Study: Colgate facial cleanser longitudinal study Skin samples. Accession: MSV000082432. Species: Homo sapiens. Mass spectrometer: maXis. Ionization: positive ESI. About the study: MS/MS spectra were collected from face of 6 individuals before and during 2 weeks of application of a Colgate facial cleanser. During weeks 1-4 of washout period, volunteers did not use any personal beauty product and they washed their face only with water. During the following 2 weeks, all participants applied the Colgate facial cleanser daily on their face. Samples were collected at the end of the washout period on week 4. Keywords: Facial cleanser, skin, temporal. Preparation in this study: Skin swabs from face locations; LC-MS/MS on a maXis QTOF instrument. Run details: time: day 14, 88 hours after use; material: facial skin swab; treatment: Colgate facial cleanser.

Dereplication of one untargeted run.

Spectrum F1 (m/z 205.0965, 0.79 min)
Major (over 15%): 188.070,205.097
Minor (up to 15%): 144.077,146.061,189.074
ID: Ion formula C11H13N2O2+; adduct and structure open.
Peak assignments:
  146.061 = C9H8NO+
  188.070 = C11H10NO2+
  205.097 = precursor

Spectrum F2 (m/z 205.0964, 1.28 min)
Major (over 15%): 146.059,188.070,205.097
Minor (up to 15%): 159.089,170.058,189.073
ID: [M+H]+, C11H12N2O2, NC(Cc1c[nH]c2ccccc12)C(=O)O, Tryptophan [level 2] The isomer O=C(O)CNCc1c[nH]c2ccccc12 fits about as well.
Peak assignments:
  146.059 = C9H8NO+
  188.070 = C11H10NO2+
  205.097 = precursor

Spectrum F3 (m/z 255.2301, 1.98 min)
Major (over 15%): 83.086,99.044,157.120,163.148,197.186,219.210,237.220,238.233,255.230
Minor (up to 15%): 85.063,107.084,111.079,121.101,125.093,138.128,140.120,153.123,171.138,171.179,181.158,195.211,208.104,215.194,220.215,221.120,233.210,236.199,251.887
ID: C16H31O2+; most likely C16H30O2 as [M+H]+. No structure assigned.
Peak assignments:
  83.086 = C6H11+
  99.044 = C5H7O2+
  107.084 = C8H11+
  121.101 = C9H13+
  171.138 = C10H19O2+
  181.158 = C12H21O+
  195.211 = C14H27+
  219.210 = C16H27+
  237.220 = C16H29O+
  255.230 = precursor

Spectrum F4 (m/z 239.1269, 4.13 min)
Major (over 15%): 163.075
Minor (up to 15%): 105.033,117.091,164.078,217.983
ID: C13H19O4+; most likely C13H18O4 as [M+H]+. No structure assigned.
Structure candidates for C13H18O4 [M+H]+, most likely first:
  1-(2-hydroxypropoxy)propan-2-yl benzoate, CC(O)COCC(C)OC(=O)c1ccccc1, p=30%
  3-(3-hydroxypropoxy)propyl benzoate, O=C(OCCCOCCCO)c1ccccc1, p=12%
  2-(2-hydroxypropoxy)propyl benzoate, CC(O)COC(C)COC(=O)c1ccccc1, p=6%
  1-(1-hydroxypropan-2-yloxy)propan-2-yl benzoate, CC(CO)OCC(C)OC(=O)c1ccccc1, p=6%
  2-(1-hydroxypropan-2-yloxy)propyl benzoate, CC(CO)OC(C)COC(=O)c1ccccc1, p=3%
  something else, p=43%
Peak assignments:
  105.033 = C7H5O+
  117.091 = C6H13O2+
  163.075 = C10H11O2+

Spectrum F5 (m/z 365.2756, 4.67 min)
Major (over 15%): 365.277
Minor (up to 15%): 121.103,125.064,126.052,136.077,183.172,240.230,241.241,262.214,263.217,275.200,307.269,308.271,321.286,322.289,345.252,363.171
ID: Lauramidopropyl betaine, CCCCCCCCCCCC(=O)NCCC[N+](C)(C)CC(=O)[O-] or a close isomer (C19H38N2O3, [M+Na]+).
Structure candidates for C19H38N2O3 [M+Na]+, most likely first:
  Lauramidopropyl betaine, CCCCCCCCCCCC(=O)NCCC[N+](C)(C)CC(=O)[O-], p=94%
  something else, p=6%
Peak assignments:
  126.052 = C4H9NNaO2+
  240.230 = C15H30NO+
  307.269 = C17H36N2NaO+
  321.286 = C18H38N2NaO+
  365.277 = precursor

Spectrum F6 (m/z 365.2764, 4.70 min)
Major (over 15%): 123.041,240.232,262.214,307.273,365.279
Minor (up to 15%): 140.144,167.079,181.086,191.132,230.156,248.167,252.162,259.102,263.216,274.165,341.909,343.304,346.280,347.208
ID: Lauramidopropyl betaine, CCCCCCCCCCCC(=O)NCCC[N+](C)(C)CC(=O)[O-] or a close isomer (C19H38N2O3, [M+Na]+). Likely class: Carboxylic acids and derivatives.
Structure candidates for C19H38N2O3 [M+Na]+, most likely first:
  Lauramidopropyl betaine, CCCCCCCCCCCC(=O)NCCC[N+](C)(C)CC(=O)[O-], p=95%
  something else, p=5%
Peak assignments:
  123.041 = C5H8NaO2+
  140.144 = C9H18N+
  167.079 = C6H12N2NaO2+
  181.086 = C10H13O3+
  240.232 = C15H30NO+
  365.279 = precursor

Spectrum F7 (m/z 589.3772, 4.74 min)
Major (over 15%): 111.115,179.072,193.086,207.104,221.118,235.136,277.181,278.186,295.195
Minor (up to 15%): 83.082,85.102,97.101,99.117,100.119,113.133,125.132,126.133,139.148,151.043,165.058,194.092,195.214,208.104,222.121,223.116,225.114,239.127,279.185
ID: Ion formula C28H61O8S2+; adduct and structure open.
Peak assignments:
  97.101 = C7H13+
  99.117 = C7H15+
  113.133 = C8H17+
  125.132 = C9H17+
  139.148 = C10H19+
  179.072 = C7H15O3S+
  193.086 = C11H13O3+
  207.104 = C9H19O3S+
  235.136 = C11H23O3S+
  239.127 = C13H19O4+
  295.195 = C14H31O4S+

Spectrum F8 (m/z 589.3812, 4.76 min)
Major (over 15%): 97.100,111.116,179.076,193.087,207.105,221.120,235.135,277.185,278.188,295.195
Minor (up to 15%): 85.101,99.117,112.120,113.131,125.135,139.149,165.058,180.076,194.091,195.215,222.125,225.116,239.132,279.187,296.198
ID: Ion formula C28H61O8S2+; adduct and structure open.
Peak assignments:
  85.101 = C6H13+
  97.100 = C7H13+
  99.117 = C7H15+
  111.116 = C8H15+
  113.131 = C8H17+
  139.149 = C10H19+
  165.058 = C6H13O3S+
  193.087 = C11H13O3+
  207.105 = C9H19O3S+
  221.120 = C10H21O3S+
  225.116 = C9H21O4S+
  235.135 = C11H23O3S+
  239.132 = C10H23O4S+
  277.185 = C14H29O3S+
  295.195 = C14H31O4S+

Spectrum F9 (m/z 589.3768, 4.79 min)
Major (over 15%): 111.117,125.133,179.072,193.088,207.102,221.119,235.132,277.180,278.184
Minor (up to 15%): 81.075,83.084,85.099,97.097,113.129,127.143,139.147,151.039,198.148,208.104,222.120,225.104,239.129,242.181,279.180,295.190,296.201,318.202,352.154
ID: Ion formula C28H61O8S2+; adduct and structure open.
Peak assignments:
  111.117 = C8H15+
  125.133 = C9H17+
  139.147 = C10H19+
  151.039 = C8H7O3+
  179.072 = C7H15O3S+
  193.088 = C8H17O3S+
  207.102 = C12H15O3+
  221.119 = C10H21O3S+
  235.132 = C14H19O3+
  277.180 = C17H25O3+
  295.190 = C17H27O4+

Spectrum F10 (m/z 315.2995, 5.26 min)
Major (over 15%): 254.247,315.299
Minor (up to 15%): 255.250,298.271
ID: C18H39N2O2+; most likely C18H38N2O2 as [M+H]+. No structure assigned.
Structure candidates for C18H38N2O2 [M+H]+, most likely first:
  N-[2-(2-hydroxyethylamino)ethyl]tetradecanamide, CCCCCCCCCCCCCC(=O)NCCNCCO, p=30%
  N-(2-aminoethyl)-N-(2-hydroxyethyl)tetradecanamide, CCCCCCCCCCCCCC(=O)N(CCN)CCO, p=7%
  something else, p=63%
Peak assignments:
  254.247 = C16H32NO+
  298.271 = C18H36NO2+
  315.299 = precursor

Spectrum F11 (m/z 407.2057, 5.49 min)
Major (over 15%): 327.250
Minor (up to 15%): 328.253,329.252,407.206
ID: C17H36NaO7S+; most likely C17H36O7S as [M+Na]+. No structure assigned. Likely class: Organic sulfuric acids and derivatives.
Structure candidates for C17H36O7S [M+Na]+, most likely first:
  2-[2-(2-undecoxyethoxy)ethoxy]ethyl hydrogen sulfate, CCCCCCCCCCCOCCOCCOCCOS(=O)(=O)O, p=46%
  something else, p=54%
Peak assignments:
  327.250 = C17H36NaO4+
  407.206 = precursor

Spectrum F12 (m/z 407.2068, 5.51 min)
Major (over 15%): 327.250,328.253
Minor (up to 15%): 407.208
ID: C17H36NaO7S+; most likely C17H36O7S as [M+Na]+. No structure assigned. Likely class: Organic sulfuric acids and derivatives.
Structure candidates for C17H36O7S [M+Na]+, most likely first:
  2-[2-(2-undecoxyethoxy)ethoxy]ethyl hydrogen sulfate, CCCCCCCCCCCOCCOCCOCCOS(=O)(=O)O, p=46%
  something else, p=54%
Peak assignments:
  327.250 = C17H36NaO4+
  407.208 = precursor

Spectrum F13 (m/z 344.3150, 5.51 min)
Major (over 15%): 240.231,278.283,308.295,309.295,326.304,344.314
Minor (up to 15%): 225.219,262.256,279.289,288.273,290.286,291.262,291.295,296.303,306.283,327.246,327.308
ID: C20H42NO3+; most likely C20H41NO3 as [M+H]+. No structure assigned.
Peak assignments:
  240.231 = C15H30NO+
  278.283 = C19H36N+
  290.286 = C20H36N+
  308.295 = C20H38NO+
  326.304 = C20H40NO2+
  344.314 = precursor

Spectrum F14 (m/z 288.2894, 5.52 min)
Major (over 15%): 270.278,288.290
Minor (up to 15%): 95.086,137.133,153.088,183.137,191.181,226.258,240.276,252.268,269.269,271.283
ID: C17H38NO2+; most likely C17H37NO2 as [M+H]+. No structure assigned.
Peak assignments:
  95.086 = C7H11+
  137.133 = C10H17+
  252.268 = C17H34N+
  270.278 = C17H36NO+
  288.290 = precursor

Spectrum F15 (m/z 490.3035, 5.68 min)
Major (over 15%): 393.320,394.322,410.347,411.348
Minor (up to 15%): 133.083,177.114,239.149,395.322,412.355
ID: C21H48NO9S+; most likely C21H44O9S as [M+NH4]+. No structure assigned. Likely class: Organic sulfuric acids and derivatives.
Structure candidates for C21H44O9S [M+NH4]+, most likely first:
  CCCCCCCCCCCOCCOCCOCCOCCOCCOS(=O)(=O)O (in silico), p=17%
  something else, p=83%
Peak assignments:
  239.149 = C10H23O6+
  393.320 = C21H45O6+

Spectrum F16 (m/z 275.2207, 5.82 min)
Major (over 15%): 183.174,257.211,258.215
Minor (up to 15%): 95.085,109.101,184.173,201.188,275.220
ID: Lipid MG 12:0 (C15H30O4, [M+H]+); chains and positions are not fixed.
Peak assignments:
  95.085 = C7H11+
  183.174 = C12H23O+
  257.211 = C15H29O3+
  275.220 = precursor

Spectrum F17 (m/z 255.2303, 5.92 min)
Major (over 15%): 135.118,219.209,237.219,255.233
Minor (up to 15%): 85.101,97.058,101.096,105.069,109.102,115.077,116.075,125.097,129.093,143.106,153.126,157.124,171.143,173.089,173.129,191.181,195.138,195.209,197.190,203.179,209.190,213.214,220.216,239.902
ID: Ion formula C16H31O2+; adduct and structure open.
Peak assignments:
  85.101 = C6H13+
  101.096 = C6H13O+
  105.069 = C8H9+
  109.102 = C8H13+
  125.097 = C8H13O+
  135.118 = C10H15+
  143.106 = C8H15O2+
  153.126 = C10H17O+
  197.190 = C13H25O+
  203.179 = C15H23+
  209.190 = C14H25O+
  219.209 = C16H27+
  237.219 = C16H29O+
  255.233 = precursor

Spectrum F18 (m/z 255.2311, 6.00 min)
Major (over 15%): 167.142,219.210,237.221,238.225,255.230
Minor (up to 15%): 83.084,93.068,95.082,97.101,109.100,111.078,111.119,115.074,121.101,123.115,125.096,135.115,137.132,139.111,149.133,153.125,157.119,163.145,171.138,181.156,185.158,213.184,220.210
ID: Ion formula C16H31O2+; adduct and structure open.
Peak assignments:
  97.101 = C7H13+
  109.100 = C8H13+
  121.101 = C9H13+
  123.115 = C9H15+
  125.096 = C8H13O+
  137.132 = C10H17+
  139.111 = C9H15O+
  167.142 = C11H19O+
  171.138 = C10H19O2+
  213.184 = C13H25O2+
  219.210 = C16H27+
  237.221 = C16H29O+
  255.230 = precursor

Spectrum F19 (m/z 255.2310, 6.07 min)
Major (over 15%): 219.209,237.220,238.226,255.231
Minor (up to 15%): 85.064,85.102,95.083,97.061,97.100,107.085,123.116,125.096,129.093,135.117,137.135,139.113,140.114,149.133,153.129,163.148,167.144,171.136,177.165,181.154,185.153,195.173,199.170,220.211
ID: Ion formula C16H31O2+; adduct and structure open.
Peak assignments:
  85.064 = C5H9O+
  85.102 = C6H13+
  97.100 = C7H13+
  107.085 = C8H11+
  123.116 = C9H15+
  125.096 = C8H13O+
  135.117 = C10H15+
  171.136 = C10H19O2+
  185.153 = C11H21O2+
  195.173 = C13H23O+
  199.170 = C12H23O2+
  219.209 = C16H27+
  237.220 = C16H29O+
  255.231 = precursor

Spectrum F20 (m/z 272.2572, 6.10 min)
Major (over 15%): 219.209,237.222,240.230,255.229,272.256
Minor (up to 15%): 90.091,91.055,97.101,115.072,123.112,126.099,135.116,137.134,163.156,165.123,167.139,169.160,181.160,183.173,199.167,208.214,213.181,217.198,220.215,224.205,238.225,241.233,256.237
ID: Ion formula C16H34NO2+; adduct and structure open.
Peak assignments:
  90.091 = C4H12NO+
  97.101 = C7H13+
  135.116 = C10H15+
  137.134 = C10H17+
  183.173 = C12H23O+
  219.209 = C16H27+
  237.222 = C16H29O+
  240.230 = C15H30NO+
  255.229 = C16H31O2+
  272.256 = precursor

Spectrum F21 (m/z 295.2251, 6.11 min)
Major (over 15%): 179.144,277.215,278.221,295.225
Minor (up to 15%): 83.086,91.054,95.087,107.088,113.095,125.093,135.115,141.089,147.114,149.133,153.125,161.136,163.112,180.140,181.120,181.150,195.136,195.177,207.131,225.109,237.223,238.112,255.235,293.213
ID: C18H31O3+; most likely C18H30O3 as [M+H]+. No structure assigned.
Peak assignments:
  83.086 = C6H11+
  91.054 = C7H7+
  149.133 = C11H17+
  163.112 = C11H15O+
  179.144 = C12H19O+
  237.223 = C16H29O+
  277.215 = C18H29O2+
  295.225 = precursor

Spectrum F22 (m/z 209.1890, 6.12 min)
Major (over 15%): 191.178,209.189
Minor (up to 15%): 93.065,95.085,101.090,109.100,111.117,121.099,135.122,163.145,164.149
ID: Ion formula C14H25O+; adduct and structure open. Possibly formed in the source.
Peak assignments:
  95.085 = C7H11+
  109.100 = C8H13+
  111.117 = C8H15+
  191.178 = C14H23+
  209.189 = precursor
